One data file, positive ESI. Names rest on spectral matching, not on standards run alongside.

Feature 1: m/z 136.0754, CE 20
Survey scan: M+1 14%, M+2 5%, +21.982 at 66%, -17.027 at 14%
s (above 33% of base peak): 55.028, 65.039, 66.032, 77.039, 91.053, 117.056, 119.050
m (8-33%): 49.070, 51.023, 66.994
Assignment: Composition C8H10NO+; not identified further. Confidence 0.97. Retention time: 256 s.
Peak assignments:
- 117.056: C8H7N+•
- 91.053: C7H7+ (CH3NO lost)
- 77.039: C6H5+ (C2H5NO lost)
- 65.039: C5H5+ (C3H5NO lost)
- 51.023: C4H3+ (C4H7NO lost)

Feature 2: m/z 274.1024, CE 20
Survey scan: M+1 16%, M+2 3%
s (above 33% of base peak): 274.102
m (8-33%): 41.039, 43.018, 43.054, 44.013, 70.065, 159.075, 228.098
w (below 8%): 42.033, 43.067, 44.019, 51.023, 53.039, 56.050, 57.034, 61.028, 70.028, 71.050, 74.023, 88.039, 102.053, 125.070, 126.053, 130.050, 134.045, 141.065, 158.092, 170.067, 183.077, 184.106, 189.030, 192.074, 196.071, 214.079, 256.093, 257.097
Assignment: Tentative composition C10H16N3O6+. Confidence 0.54. Retention time: 225 s.
Peak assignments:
- 274.102: C10H16N3O6+ (precursor)
- 228.098: C9H14N3O4+ (CH2O2 lost)
- 196.071: C8H10N3O3+ (C2H6O3 lost)
- 189.030: C9H5N2O3+ (CH11NO3 lost)
- 159.075: C6H11N2O3+
- 158.092: C6H12N3O2+
- 141.065: C6H9N2O2+
- 134.045: C4H8NO4+
- 130.050: C5H8NO3+
- 125.070: C6H9N2O+
- 88.039: C3H6NO2+
- 74.023: C2H4NO2+
- 70.065: C4H8N+
- 70.028: C3H4NO+
- 61.028: C2H5O2+
- 57.034: C3H5O+
- 56.050: C3H6N+
- 53.039: C4H5+
- 51.023: C4H3+
- 44.013: CH2NO+
- 43.054: C3H7+
- 43.018: C2H3O+
- 42.033: C2H4N+
- 41.039: C3H5+

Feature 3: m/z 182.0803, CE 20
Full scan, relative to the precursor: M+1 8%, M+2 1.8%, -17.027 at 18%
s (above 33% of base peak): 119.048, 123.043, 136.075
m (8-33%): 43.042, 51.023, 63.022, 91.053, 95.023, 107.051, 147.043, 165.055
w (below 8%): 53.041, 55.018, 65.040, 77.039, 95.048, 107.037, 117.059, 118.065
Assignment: Level 3: C9H11NO3 | [M+H]+ | Tyrosine or isomer | NC(Cc1ccc(O)cc1)C(=O)O. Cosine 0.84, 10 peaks. Retention time: 183 s.
Peak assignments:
- 165.055: C9H9O3+ (NH3 lost)
- 147.043: C9H7O2+ (H2O + NH3 lost)
- 136.075: C8H10NO+ (CH2O2 lost)
- 123.043: C7H7O2+ (C2H5NO lost)
- 119.048: C8H7O+ (CH5NO2 lost)
- 95.048: C6H7O+ (C3H5NO2 lost)
- 91.053: C7H7+ (C2H5NO3 lost)
- 77.039: C6H5+

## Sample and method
Source: Homo sapiens
Mass spectrometer: Bruker TIMS tof MS
Material: urine
Extract: FASP residue (concentrate)
Sample: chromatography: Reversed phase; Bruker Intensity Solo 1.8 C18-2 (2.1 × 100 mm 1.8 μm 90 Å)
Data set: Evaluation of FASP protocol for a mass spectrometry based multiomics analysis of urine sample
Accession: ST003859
